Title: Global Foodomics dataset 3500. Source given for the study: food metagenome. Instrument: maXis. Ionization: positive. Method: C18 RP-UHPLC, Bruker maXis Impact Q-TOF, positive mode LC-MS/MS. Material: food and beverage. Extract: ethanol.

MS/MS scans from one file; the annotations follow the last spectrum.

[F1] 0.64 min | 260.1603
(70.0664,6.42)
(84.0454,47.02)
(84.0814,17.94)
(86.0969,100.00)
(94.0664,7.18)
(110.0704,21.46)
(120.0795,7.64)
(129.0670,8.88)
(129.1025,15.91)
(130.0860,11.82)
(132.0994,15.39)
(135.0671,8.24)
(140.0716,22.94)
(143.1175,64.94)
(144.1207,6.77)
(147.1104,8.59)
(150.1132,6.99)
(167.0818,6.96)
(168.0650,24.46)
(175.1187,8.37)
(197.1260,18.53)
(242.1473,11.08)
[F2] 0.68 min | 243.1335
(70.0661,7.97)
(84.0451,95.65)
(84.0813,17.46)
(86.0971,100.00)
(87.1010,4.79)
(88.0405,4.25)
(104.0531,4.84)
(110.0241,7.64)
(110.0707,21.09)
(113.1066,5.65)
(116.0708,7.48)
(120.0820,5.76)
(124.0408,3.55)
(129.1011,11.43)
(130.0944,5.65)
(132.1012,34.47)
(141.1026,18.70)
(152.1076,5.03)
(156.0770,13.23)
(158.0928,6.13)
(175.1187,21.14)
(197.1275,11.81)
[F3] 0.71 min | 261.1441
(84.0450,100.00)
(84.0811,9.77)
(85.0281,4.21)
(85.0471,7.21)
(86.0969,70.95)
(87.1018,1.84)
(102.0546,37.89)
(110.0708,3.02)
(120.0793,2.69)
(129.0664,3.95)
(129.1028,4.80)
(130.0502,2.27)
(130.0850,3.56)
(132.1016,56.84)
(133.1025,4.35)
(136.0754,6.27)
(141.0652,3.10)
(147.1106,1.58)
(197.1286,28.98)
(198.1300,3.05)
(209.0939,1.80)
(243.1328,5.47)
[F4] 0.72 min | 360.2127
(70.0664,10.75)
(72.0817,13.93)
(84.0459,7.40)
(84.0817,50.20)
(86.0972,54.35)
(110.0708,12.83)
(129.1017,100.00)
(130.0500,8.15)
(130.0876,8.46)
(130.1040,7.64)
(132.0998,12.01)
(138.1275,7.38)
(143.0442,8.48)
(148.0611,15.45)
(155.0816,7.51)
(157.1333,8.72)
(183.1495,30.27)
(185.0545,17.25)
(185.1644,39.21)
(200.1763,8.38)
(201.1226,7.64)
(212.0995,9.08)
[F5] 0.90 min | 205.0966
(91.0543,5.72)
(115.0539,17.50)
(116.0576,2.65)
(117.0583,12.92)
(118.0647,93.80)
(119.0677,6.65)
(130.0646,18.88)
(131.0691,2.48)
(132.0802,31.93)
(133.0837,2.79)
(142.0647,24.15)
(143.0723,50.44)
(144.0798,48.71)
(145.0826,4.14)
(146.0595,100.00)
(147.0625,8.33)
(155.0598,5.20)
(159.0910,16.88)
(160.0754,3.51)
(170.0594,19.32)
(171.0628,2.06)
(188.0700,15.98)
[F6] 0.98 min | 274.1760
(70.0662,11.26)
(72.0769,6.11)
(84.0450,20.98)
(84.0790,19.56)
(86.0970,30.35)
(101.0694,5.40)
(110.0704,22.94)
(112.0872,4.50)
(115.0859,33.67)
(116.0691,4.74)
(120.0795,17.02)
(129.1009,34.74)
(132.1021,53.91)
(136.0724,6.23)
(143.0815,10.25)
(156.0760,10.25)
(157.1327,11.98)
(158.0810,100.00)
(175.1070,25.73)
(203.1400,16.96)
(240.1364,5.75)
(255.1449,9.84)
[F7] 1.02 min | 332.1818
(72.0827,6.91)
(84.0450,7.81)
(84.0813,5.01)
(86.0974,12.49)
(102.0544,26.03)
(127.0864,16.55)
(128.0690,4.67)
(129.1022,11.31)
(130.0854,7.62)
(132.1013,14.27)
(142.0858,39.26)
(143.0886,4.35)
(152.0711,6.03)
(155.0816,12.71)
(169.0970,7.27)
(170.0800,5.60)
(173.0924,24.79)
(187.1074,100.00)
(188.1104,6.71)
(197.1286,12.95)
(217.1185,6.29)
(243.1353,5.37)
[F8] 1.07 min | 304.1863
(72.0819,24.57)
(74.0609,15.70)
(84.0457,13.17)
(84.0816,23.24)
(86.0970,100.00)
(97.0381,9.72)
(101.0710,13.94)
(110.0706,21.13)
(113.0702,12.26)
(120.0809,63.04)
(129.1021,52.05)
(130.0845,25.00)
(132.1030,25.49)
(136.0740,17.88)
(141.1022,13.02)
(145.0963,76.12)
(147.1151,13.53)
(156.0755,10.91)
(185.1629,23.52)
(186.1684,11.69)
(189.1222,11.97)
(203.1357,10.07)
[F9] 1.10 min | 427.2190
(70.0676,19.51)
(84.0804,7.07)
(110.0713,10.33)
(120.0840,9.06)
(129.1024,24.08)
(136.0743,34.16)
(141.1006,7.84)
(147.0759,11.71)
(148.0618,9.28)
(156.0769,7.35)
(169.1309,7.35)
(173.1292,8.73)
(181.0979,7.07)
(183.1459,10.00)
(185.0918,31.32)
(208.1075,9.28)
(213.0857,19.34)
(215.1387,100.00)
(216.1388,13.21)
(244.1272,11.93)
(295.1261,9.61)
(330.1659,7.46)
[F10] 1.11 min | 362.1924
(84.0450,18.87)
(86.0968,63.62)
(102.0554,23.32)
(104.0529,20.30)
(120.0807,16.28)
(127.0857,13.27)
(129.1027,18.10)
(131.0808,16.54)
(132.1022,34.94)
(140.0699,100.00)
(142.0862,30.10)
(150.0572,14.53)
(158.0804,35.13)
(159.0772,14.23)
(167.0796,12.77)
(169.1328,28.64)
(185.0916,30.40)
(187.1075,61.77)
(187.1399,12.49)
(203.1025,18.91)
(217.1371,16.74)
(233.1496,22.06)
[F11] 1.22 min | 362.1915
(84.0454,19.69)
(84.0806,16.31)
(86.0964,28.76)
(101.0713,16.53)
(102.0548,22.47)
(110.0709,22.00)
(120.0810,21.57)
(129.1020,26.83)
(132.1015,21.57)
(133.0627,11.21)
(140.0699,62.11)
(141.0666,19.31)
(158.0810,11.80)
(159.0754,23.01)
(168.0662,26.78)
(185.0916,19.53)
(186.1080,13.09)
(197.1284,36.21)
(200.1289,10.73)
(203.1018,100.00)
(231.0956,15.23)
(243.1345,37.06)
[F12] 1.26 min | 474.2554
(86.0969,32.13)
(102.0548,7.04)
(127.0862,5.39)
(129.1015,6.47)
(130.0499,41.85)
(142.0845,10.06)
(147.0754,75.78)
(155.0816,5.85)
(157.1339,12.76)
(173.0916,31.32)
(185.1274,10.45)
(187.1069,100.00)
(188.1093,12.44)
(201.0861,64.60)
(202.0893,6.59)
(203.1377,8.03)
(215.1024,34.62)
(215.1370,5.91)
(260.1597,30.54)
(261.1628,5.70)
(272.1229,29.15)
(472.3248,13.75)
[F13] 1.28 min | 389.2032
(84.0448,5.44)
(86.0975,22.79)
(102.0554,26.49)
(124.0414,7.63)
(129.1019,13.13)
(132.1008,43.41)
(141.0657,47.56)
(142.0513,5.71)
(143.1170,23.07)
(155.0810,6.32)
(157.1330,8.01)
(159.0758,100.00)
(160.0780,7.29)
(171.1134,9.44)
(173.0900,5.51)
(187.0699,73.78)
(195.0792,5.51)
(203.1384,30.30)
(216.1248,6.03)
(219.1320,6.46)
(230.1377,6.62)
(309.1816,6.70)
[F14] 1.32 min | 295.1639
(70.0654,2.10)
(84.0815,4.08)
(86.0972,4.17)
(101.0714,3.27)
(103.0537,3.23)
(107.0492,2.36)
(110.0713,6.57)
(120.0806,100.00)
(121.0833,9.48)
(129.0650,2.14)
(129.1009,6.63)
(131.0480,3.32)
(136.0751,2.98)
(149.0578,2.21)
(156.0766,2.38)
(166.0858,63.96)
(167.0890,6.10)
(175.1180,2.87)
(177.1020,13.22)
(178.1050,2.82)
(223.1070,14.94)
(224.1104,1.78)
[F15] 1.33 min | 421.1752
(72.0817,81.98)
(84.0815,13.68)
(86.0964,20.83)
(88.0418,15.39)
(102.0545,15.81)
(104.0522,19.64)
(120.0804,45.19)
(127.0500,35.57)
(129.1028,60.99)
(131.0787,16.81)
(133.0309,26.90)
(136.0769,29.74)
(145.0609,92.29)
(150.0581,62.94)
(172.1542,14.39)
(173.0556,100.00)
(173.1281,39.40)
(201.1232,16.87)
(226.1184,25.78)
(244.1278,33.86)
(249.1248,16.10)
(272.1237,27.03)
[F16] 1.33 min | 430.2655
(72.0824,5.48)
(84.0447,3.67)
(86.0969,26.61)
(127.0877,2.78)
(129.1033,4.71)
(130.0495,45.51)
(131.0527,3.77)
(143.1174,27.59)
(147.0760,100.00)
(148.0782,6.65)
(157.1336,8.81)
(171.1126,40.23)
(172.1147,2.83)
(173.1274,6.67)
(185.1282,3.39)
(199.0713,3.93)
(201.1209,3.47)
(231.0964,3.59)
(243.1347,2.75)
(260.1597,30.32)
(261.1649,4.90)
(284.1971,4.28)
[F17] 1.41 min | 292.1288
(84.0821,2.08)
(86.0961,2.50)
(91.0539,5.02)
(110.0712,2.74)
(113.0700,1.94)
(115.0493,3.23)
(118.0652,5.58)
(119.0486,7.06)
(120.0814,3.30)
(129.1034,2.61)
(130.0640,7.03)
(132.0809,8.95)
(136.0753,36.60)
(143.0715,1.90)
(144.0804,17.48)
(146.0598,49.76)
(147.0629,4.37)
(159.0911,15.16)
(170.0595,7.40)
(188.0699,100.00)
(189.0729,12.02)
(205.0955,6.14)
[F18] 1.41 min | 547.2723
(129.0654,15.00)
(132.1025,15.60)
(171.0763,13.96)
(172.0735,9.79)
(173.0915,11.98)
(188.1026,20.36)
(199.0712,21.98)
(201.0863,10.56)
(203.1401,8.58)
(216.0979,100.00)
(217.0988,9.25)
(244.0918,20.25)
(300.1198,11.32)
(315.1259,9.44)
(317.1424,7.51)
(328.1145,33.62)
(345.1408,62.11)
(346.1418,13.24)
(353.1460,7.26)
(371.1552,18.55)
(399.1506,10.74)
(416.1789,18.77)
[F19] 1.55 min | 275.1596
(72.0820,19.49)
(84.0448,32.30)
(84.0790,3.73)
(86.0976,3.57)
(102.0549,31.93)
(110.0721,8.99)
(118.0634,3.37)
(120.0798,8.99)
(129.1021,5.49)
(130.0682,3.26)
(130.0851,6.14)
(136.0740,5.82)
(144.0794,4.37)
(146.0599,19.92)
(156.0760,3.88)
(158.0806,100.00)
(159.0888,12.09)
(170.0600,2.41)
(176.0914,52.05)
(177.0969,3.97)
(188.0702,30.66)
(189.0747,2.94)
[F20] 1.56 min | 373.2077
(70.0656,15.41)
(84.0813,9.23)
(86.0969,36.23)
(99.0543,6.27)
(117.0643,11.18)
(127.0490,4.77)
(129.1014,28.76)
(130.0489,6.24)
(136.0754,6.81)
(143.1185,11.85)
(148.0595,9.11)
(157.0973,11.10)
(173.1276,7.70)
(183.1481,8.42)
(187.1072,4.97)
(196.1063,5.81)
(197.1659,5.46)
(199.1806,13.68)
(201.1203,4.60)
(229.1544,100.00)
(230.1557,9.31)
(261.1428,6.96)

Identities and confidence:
F1 (260.1603): Ion C11H22N3O4+, likely [M+H]+ of C11H21N3O4; structure open. Class: Carboxylic acids and derivatives.
Peak formulas, by exact mass: 168.0650 C8H10NO3+ (loss of C3H12N2O); 167.0818 C8H11N2O2+ (loss of C3H11NO2); 143.1175 C7H15N2O+; 130.0860 C6H12NO2+; 110.0704 C5H8N3+; 86.0969 C5H12N+; 84.0814 C5H10N+
Structure candidates for C11H21N3O4 [M+H]+, most likely first: Gly-Ile-Ala, CCC(C)C(NC(=O)CN)C(=O)NC(C)C(=O)O 9%; Gly-Ala-Ile, CCC(C)C(NC(=O)C(C)NC(=O)CN)C(=O)O 6%; Ala-Gly-Ile, CCC(C)C(NC(=O)CNC(=O)C(C)N)C(=O)O 4%; Gly-Leu-Ala, CC(C)CC(NC(=O)CN)C(=O)NC(C)C(=O)O 3%; not listed 78%
F2 (243.1335): The ion is C11H19N2O4+. Class: Carboxylic acids and derivatives.
Peak formulas, by exact mass: 197.1275 C10H17N2O2+ (loss of CH2O2); 152.1076 C9H14NO+ (loss of C2H5NO3); 141.1026 C7H13N2O+; 132.1012 C6H14NO2+; 116.0708 C5H10NO2+; 113.1066 C6H13N2+; 110.0241 C5H4NO2+; 86.0971 C5H12N+; 84.0813 C5H10N+; 84.0451 C4H6NO+
F3 (261.1441): Ion C11H21N2O5+, likely [M+H]+ of C11H20N2O5; structure open.
Peak formulas, by exact mass: 243.1328 C11H19N2O4+ (loss of H2O); 197.1286 C10H17N2O2+ (loss of CH2O2 + H2O); 136.0754 C8H10NO+; 132.1016 C6H14NO2+; 102.0546 C4H8NO2+; 86.0969 C5H12N+; 85.0281 C4H5O2+; 84.0811 C5H10N+; 84.0450 C4H6NO+
Structure candidates for C11H20N2O5 [M+H]+, most likely first: Glu-Leu, CC(C)CC(NC(=O)C(N)CCC(=O)O)C(=O)O 50%; glutamylisoleucine, CCC(C)C(NC(=O)C(N)CCC(=O)O)C(=O)O 4%; not listed 46%
F4 (360.2127): Ion C16H30N3O6+, likely [M+H]+ of C16H29N3O6; structure open. Confidence 0.96.
Peak formulas, by exact mass: 201.1226 C9H17N2O3+; 185.1644 C10H21N2O+; 185.0545 C7H9N2O4+; 183.1495 C10H19N2O+; 157.1333 C8H17N2O+; 155.0816 C7H11N2O2+; 143.0442 C5H7N2O3+; 138.1275 C9H16N+; 130.0500 C5H8NO3+; 110.0708 C5H8N3+; 86.0972 C5H12N+
F5 (205.0966): Level 2: Tryptophan | C11H12N2O2 | [M+H]+ | NC(Cc1c[nH]c2ccccc12)C(=O)O.
Peak formulas, by exact mass: 188.0700 C11H10NO2+ (loss of NH3); 170.0594 C11H8NO+ (loss of H2O + NH3); 159.0910 C10H11N2+ tryptophan immonium; 146.0595 C9H8NO+ (loss of C2H5NO); 144.0798 C10H10N+ (loss of CH3NO2); 143.0723 C10H9N+•; 142.0647 C10H8N+ (loss of CH5NO2); 132.0802 C9H10N+ (*Cc1c[nH]c2ccccc12); 130.0646 C9H8N+ indolylmethyl (quinolinium); 118.0647 C8H8N+ (*c1c[nH]c2ccccc12); 115.0539 C9H7+ (loss of C2H6N2O2); 91.0543 C7H7+
F6 (274.1760): Ion C12H24N3O4+, likely [M+H]+ of C12H23N3O4; structure open. Confidence 0.95.
Peak formulas, by exact mass: 203.1400 C12H17N3+•; 175.1070 C7H15N2O3+ (loss of C5H9NO); 158.0810 C7H12NO3+; 157.1327 C8H17N2O+; 156.0760 C6H10N3O2+; 143.0815 C6H11N2O2+; 132.1021 C6H14NO2+; 115.0859 C5H11N2O+; 112.0872 C5H10N3+; 110.0704 C5H8N3+; 86.0970 C5H12N+; 84.0450 C4H6NO+
F7 (332.1818): Ion C14H26N3O6+, likely [M+H]+ of C14H25N3O6; structure open. Confidence 0.97.
Peak formulas, by exact mass: 217.1185 C9H17N2O4+; 197.1286 C10H17N2O2+; 187.1074 C8H15N2O3+; 173.0924 C7H13N2O3+; 170.0800 C8H12NO3+; 169.0970 C8H13N2O2+; 155.0816 C7H11N2O2+; 152.0711 C8H10NO2+; 142.0858 C7H12NO2+; 132.1013 C6H14NO2+; 130.0854 C6H12NO2+; 127.0864 C6H11N2O+; 102.0544 C4H8NO2+; 84.0813 C5H10N+; 84.0450 C4H6NO+
Structure candidates for C14H25N3O6 [M+H]+, most likely first: Glu-Ala-Ile, CCC(C)C(NC(=O)C(C)NC(=O)C(N)CCC(=O)O)C(=O)O 8%; Glu-Ala-Leu, CC(C)CC(NC(=O)C(C)NC(=O)C(N)CCC(=O)O)C(=O)O 3%; not listed 89%
F8 (304.1863): Ion C13H26N3O5+, likely [M+H]+ of C13H25N3O5; structure open. Confidence 0.94.
Peak formulas, by exact mass: 189.1222 C8H17N2O3+; 156.0755 C6H10N3O2+; 145.0963 C6H13N2O2+; 141.1022 C7H13N2O+; 113.0702 C5H9N2O+; 110.0706 C5H8N3+; 101.0710 C4H9N2O+; 86.0970 C5H12N+; 84.0816 C5H10N+; 74.0609 C3H8NO+
Structure candidates for C13H25N3O5 [M+H]+, most likely first: Thr-Ala-Leu, CC(C)CC(NC(=O)C(C)NC(=O)C(N)C(C)O)C(=O)O 7%; Thr-Ala-Ile, CCC(C)C(NC(=O)C(C)NC(=O)C(N)C(C)O)C(=O)O 6%; not listed 87%
F9 (427.2190): Ion C19H31N4O7+, likely [M+H]+ of C19H30N4O7; structure open.
Peak formulas, by exact mass: 330.1659 C14H24N3O6+ (loss of C5H7NO); 295.1261 C14H19N2O5+; 244.1272 C10H18N3O4+; 216.1388 C14H18NO+; 215.1387 C10H19N2O3+; 213.0857 C9H13N2O4+; 208.1075 C10H14N3O2+; 185.0918 C8H13N2O3+; 156.0769 C6H10N3O2+; 147.0759 C5H11N2O3+; 136.0743 C8H10NO+; 110.0713 C5H8N3+; 84.0804 C5H10N+
Structure candidates for C19H30N4O7 [M+H]+, most likely first: CC(C)C(NC(=O)C1CCCN1C(=O)C(CC(=O)O)NC(=O)C1CCCN1)C(=O)O (in silico) 16%; not listed 84%
F10 (362.1924): Ion C15H28N3O7+, likely [M+H]+ of C15H27N3O7; structure open. Confidence 0.96.
Peak formulas, by exact mass: 233.1496 C10H21N2O4+; 203.1025 C8H15N2O4+; 187.1075 C8H15N2O3+; 185.0916 C8H13N2O3+; 169.1328 C9H17N2O+; 158.0804 C7H12NO3+; 142.0862 C7H12NO2+; 140.0699 C7H10NO2+; 132.1022 C6H14NO2+; 131.0808 C5H11N2O2+; 127.0857 C6H11N2O+; 102.0554 C4H8NO2+; 86.0968 C5H12N+; 84.0450 C4H6NO+
F11 (362.1915): Ion C15H28N3O7+, likely [M+H]+ of C15H27N3O7; structure open. Confidence 0.94.
Peak formulas, by exact mass: 243.1345 C11H19N2O4+; 231.0956 C9H15N2O5+; 203.1018 C8H15N2O4+; 200.1289 C13H16N2+•; 197.1284 C10H17N2O2+; 185.0916 C8H13N2O3+; 159.0754 C6H11N2O3+; 158.0810 C7H12NO3+; 140.0699 C7H10NO2+; 133.0627 C7H7N3+•; 132.1015 C6H14NO2+; 110.0709 C5H8N3+; 102.0548 C4H8NO2+; 101.0713 C4H9N2O+; 86.0964 C5H12N+; 84.0806 C5H10N+
Structure candidates for C15H27N3O7 [M+H]+, most likely first: Thr-Glu-Leu, CC(C)CC(NC(=O)C(CCC(=O)O)NC(=O)C(N)C(C)O)C(=O)O 16%; Thr-Glu-Ile, CCC(C)C(NC(=O)C(CCC(=O)O)NC(=O)C(N)C(C)O)C(=O)O 14%; not listed 70%
F12 (474.2554): Ion C20H36N5O8+, likely [M+H]+ of C20H35N5O8; structure open. Confidence 0.91.
Peak formulas, by exact mass: 272.1229 C11H18N3O5+; 260.1597 C11H22N3O4+; 215.1024 C9H15N2O4+; 203.1377 C9H19N2O3+; 201.0861 C8H13N2O4+; 187.1069 C8H15N2O3+; 185.1274 C9H17N2O2+; 173.0916 C7H13N2O3+; 157.1339 C8H17N2O+; 155.0816 C7H11N2O2+; 147.0754 C5H11N2O3+; 130.0499 C5H8NO3+; 127.0862 C6H11N2O+; 102.0548 C4H8NO2+; 86.0969 C5H12N+
F13 (389.2032): Ion C16H29N4O7+, likely [M+H]+ of C16H28N4O7; structure open.
Peak formulas, by exact mass: 230.1377 C11H20NO4+; 219.1320 C9H19N2O4+; 203.1384 C9H19N2O3+; 195.0792 C14H11O+; 187.0699 C7H11N2O4+; 171.1134 C8H15N2O2+; 159.0758 C6H11N2O3+; 157.1330 C8H17N2O+; 155.0810 C7H11N2O2+; 143.1170 C7H15N2O+; 141.0657 C6H9N2O2+; 132.1008 C6H14NO2+; 102.0554 C4H8NO2+; 84.0448 C4H6NO+
F14 (295.1639): The ion is C15H23N2O4+. Confidence 0.99.
Peak formulas, by exact mass: 223.1070 C11H15N2O3+ (loss of C4H8O); 177.1020 C10H13N2O+; 166.0858 C9H12NO2+; 86.0972 C5H12N+; 84.0815 C5H10N+
F15 (421.1752): Ion C16H29N4O7S+, likely [M+H]+ of C16H28N4O7S; structure open.
Peak formulas, by exact mass: 272.1237 C11H18N3O5+; 249.1248 C10H21N2O3S+; 244.1278 C10H18N3O4+; 226.1184 C10H16N3O3+; 201.1232 C9H17N2O3+; 173.1281 C8H17N2O2+; 173.0556 C6H9N2O4+; 150.0581 C5H12NO2S+; 145.0609 C5H9N2O3+; 133.0309 C5H9O2S+; 127.0500 C5H7N2O2+; 104.0522 C4H10NS+; 102.0545 C4H8NO2+; 86.0964 C5H12N+; 84.0815 C5H10N+
Structure candidates for C16H28N4O7S [M+H]+, most likely first: CSCCC(NC(=O)C(NC(=O)CNC(=O)C(N)CC(=O)O)C(C)C)C(=O)O (in silico) 17%; not listed 83%
F16 (430.2655): Ion C19H36N5O6+, likely [M+H]+ of C19H35N5O6; structure open. Confidence 0.97.
Peak formulas, by exact mass: 284.1971 C14H26N3O3+; 260.1597 C11H22N3O4+; 173.1274 C8H17N2O2+; 171.1126 C8H15N2O2+; 157.1336 C8H17N2O+; 147.0760 C5H11N2O3+; 143.1174 C7H15N2O+; 130.0495 C5H8NO3+; 86.0969 C5H12N+
Structure candidates for C19H35N5O6 [M+H]+, most likely first: CC(C)CC(NC(=O)C(NC(=O)C(C)N)C(C)C)C(=O)NC(CCC(N)=O)C(=O)O (in silico) 9%; CCC(C)C(NC(=O)C(NC(=O)C(C)N)C(C)C)C(=O)NC(CCC(N)=O)C(=O)O (in silico) 3%; not listed 88%
F17 (292.1288): The ion is C14H18N3O4+. Class: Carboxylic acids and derivatives.
Peak formulas, by exact mass: 205.0955 C11H13N2O2+ (loss of C3H5NO2); 188.0699 C11H10NO2+; 170.0595 C11H8NO+; 159.0911 C10H11N2+; 146.0598 C9H8NO+; 144.0804 C10H10N+; 136.0753 C8H10NO+; 132.0809 C9H10N+; 130.0640 C9H8N+; 119.0486 C8H7O+; 118.0652 C8H8N+; 91.0539 C7H7+
Structure candidates for C14H17N3O4 [M+H]+, most likely first: NC(CO)C(=O)NC(Cc1c[nH]c2ccccc12)C(=O)O 30%; Trp-Ser, NC(Cc1c[nH]c2ccccc12)C(=O)NC(CO)C(=O)O 3%; not listed 67%
F18 (547.2723): Ion C22H39N6O10+, likely [M+H]+ of C22H38N6O10; structure open. Confidence 0.99.
Peak formulas, by exact mass: 399.1506 C16H23N4O8+; 371.1552 C15H23N4O7+; 244.0918 C9H14N3O5+; 216.0979 C8H14N3O4+; 201.0863 C8H13N2O4+; 188.1026 C7H14N3O3+; 173.0915 C7H13N2O3+; 171.0763 C7H11N2O3+; 132.1025 C6H14NO2+; 129.0654 C5H9N2O2+
Structure candidates for C22H38N6O10 [M+H]+, most likely first: CC(C)CC(NC(=O)C(C)NC(=O)C(CCC(=O)O)NC(=O)C(CC(N)=O)NC(=O)C(N)C(C)O)C(=O)O (in silico) 6%; CCC(C)C(NC(=O)C(C)NC(=O)C(CCC(=O)O)NC(=O)C(CC(N)=O)NC(=O)C(N)C(C)O)C(=O)O (in silico) 4%; not listed 90%
F19 (275.1596): Ion C12H23N2O5+, likely [M+H]+ of C12H22N2O5; structure open. Confidence 0.96.
Peak formulas, by exact mass: 176.0914 C7H14NO4+ (loss of C5H9NO); 158.0806 C7H12NO3+; 146.0599 C9H8NO+; 144.0794 C10H10N+; 130.0851 C6H12NO2+; 102.0549 C4H8NO2+; 84.0448 C4H6NO+
Structure candidates for C12H22N2O5 [M+H]+, most likely first: CCOC(=O)C(CCC(=O)O)NC(=O)C(N)C(C)C (in silico) 11%; not listed 89%
F20 (373.2077): Ion C16H29N4O6+, likely [M+H]+ of C16H28N4O6; structure open.
Peak formulas, by exact mass: 261.1428 C11H21N2O5+; 229.1544 C11H21N2O3+; 199.1806 C11H23N2O+; 196.1063 C9H14N3O2+; 187.1072 C8H15N2O3+; 183.1481 C10H19N2O+; 173.1276 C8H17N2O2+; 157.0973 C7H13N2O2+; 148.0595 C5H10NO4+; 143.1185 C7H15N2O+; 136.0754 C8H10NO+; 130.0489 C5H8NO3+; 127.0490 C5H7N2O2+; 99.0543 C4H7N2O+; 86.0969 C5H12N+; 84.0813 C5H10N+; 70.0656 C4H8N+
